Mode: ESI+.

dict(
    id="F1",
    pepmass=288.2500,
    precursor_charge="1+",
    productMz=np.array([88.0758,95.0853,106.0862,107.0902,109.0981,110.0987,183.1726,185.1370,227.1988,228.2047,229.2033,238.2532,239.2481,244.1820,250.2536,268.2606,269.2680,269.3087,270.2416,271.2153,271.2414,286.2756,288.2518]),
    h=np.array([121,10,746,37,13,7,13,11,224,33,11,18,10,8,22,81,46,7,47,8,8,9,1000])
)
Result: Lauryl diethanolamide, CCCCCCCCCCCC(=O)N(CCO)CCO or a close isomer (C16H33NO3, [M+H]+). RT 5.2 min.
Ranked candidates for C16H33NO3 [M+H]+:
- Lauryl diethanolamide, CCCCCCCCCCCC(=O)N(CCO)CCO: 15%
- other: 85%
Peak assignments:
- 88.0758 C4H10NO+
- 106.0862 C4H12NO2+
- 227.1988 C14H27O2+ (loss of C2H7NO)
- 270.2416 C16H32NO2+ (loss of H2O)
- 288.2518 C16H34NO3+ (precursor)

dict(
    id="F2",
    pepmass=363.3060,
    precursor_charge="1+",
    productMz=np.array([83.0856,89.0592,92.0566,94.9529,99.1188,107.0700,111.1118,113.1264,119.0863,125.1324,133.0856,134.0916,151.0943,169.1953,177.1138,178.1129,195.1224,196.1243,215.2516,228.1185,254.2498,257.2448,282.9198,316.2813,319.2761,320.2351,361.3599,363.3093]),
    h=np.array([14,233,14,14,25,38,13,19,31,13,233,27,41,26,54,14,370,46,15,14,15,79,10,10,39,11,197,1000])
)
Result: Ion formula C20H43O5+; adduct and structure open. Likely class: Organooxygen compounds. May be an in-source fragment. RT 6.7 min.
Peak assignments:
- 107.0700 C4H11O3+
- 119.0863 C9H11+
- 169.1953 C12H25+
- 195.1224 C8H19O5+
- 257.2448 C16H33O2+
- 363.3093 C20H43O5+ (precursor)

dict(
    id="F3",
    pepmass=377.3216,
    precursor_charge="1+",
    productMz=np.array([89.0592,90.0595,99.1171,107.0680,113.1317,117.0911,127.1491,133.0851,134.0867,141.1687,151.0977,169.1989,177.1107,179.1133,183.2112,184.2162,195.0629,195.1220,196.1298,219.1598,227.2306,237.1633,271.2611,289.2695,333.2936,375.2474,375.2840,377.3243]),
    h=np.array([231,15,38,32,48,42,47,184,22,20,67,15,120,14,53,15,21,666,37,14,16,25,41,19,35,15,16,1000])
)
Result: C21H45O5+; most likely C21H44O5 as [M+H]+. No structure assigned. RT 7.1 min.
Ranked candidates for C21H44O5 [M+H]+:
- 2-[2-[2-(2-tridecoxyethoxy)ethoxy]ethoxy]ethanol, CCCCCCCCCCCCCOCCOCCOCCOCCO: 43%
- 2-[2-[2-[2-(11-methyldodecoxy)ethoxy]ethoxy]ethoxy]ethanol, CC(C)CCCCCCCCCCOCCOCCOCCOCCO: 5%
- other: 52%
Peak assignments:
- 99.1171 C7H15+
- 113.1317 C8H17+
- 117.0911 C6H13O2+
- 127.1491 C9H19+
- 151.0977 C6H15O4+
- 183.2112 C13H27+
- 195.1220 C8H19O5+
- 271.2611 C17H35O2+
- 377.3243 C21H45O5+ (precursor)

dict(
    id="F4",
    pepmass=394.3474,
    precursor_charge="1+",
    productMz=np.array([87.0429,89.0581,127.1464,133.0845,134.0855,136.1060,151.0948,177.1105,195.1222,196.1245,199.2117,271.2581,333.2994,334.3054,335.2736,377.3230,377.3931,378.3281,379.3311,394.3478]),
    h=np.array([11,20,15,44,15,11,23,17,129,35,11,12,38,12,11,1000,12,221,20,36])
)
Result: C21H48NO5+; most likely C21H44O5 as [M+NH4]+. No structure assigned. RT 7.1 min.
Ranked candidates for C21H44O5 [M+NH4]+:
- 2-[2-[2-(2-tridecoxyethoxy)ethoxy]ethoxy]ethanol, CCCCCCCCCCCCCOCCOCCOCCOCCO: 24%
- 2-[2-[2-[2-(11-methyldodecoxy)ethoxy]ethoxy]ethoxy]ethanol, CC(C)CCCCCCCCCCOCCOCCOCCOCCO: 10%
- CCCCCCCCCC(C)CCOCCOCCOCCOCCO (in silico): 3%
- other: 63%
Peak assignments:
- 195.1222 C8H19O5+
- 377.3230 C21H45O5+ (loss of NH3)
- 394.3478 C21H48NO5+ (precursor)

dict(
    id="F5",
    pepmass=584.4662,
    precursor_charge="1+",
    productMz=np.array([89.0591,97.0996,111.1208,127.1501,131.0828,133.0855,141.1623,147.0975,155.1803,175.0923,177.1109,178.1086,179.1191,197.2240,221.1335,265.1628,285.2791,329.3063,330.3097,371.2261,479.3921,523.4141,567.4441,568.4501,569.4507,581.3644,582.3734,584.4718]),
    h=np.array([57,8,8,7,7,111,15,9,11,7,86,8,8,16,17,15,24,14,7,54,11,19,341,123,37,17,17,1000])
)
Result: C30H66NO9+; most likely C30H62O9 as [M+NH4]+. No structure assigned. RT 7.3 min.
Ranked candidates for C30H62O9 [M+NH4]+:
- CCCCCCCCCCCCCCOCCOCCOCCOCCOCCOCCOCCOCCO: 51%
- other: 49%
Peak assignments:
- 89.0591 C4H9O2+
- 133.0855 C6H13O3+
- 141.1623 C10H21+
- 177.1109 C8H17O4+
- 197.2240 C14H29+
- 221.1335 C17H17+
- 265.1628 C12H25O6+
- 285.2791 C18H37O2+
- 371.2261 C16H35O9+
- 523.4141 C28H59O8+ (loss of C2H7NO)
- 567.4441 C30H63O9+ (loss of NH3)
- 584.4718 C30H66NO9+ (precursor)

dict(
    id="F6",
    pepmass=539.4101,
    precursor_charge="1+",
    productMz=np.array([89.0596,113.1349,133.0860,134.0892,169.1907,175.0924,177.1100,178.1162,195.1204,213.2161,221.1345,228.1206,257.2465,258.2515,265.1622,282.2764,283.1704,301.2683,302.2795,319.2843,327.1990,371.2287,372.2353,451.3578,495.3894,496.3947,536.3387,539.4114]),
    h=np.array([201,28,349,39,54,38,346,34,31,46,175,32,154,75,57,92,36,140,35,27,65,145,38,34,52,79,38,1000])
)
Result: C28H59O9+; most likely C28H58O9 as [M+H]+. No structure assigned. RT 6.7 min.
Ranked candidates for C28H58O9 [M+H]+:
- Octaethylene glycol monododecyl ether, CCCCCCCCCCCCOCCOCCOCCOCCOCCOCCOCCOCCO: 50%
- other: 50%
Peak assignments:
- 89.0596 C4H9O2+
- 133.0860 C6H13O3+
- 177.1100 C8H17O4+
- 195.1204 C8H19O5+
- 221.1345 C17H17+
- 257.2465 C16H33O2+
- 265.1622 C12H25O6+
- 319.2843 C18H39O4+
- 327.1990 C14H31O8+
- 371.2287 C16H35O9+
- 451.3578 C24H51O7+ (loss of C4H8O2)
- 495.3894 C26H55O8+ (loss of C2H4O)
- 539.4114 C28H59O9+ (precursor)

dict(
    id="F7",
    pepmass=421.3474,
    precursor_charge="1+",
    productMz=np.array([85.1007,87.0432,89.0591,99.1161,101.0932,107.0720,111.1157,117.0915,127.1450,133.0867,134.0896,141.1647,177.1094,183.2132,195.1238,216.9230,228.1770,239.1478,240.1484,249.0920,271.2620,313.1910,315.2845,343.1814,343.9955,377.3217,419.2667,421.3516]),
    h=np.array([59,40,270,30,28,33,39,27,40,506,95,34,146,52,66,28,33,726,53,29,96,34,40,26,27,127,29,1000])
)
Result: C23H49O6+; most likely C23H48O6 as [M+H]+. No structure assigned. RT 7.1 min.
Ranked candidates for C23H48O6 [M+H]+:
- 2-[2-[2-[2-(2-tridecoxyethoxy)ethoxy]ethoxy]ethoxy]ethanol, CCCCCCCCCCCCCOCCOCCOCCOCCOCCO: 46%
- CC(C)CC(C)CC(C)CC(C)COCCOCCOCCOCCOCCO: 4%
- CC(C)CC(C)CCCC(C)CCOCCOCCOCCOCCOCCO: 3%
- other: 47%
Peak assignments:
- 85.1007 C6H13+
- 87.0432 C4H7O2+
- 99.1161 C7H15+
- 107.0720 C4H11O3+
- 111.1157 C8H15+
- 141.1647 C10H21+
- 195.1238 C8H19O5+
- 239.1478 C10H23O6+
- 271.2620 C17H35O2+
- 377.3217 C21H45O5+ (loss of C2H4O)
- 421.3516 C23H49O6+ (precursor)

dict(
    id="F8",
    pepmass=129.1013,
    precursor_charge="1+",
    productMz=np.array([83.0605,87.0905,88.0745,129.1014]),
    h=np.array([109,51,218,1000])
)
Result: Ion formula C6H13N2O+; adduct and structure open. RT 9.9 min.
Peak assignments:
- 83.0605 C4H7N2+ (loss of C2H6O)
- 87.0905 C4H11N2+ (loss of C2H2O)
- 88.0745 C4H10NO+ (loss of C2H3N)
- 129.1014 C6H13N2O+ (precursor)

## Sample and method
Sample origin: Homo sapiens
MS platform: maXis
Preparation in this study: Skin swab extracts analysed by LC-MS/MS on a maXis qTOF instrument.
Sample metadata: material: skin swab extract
Title: skin swabs
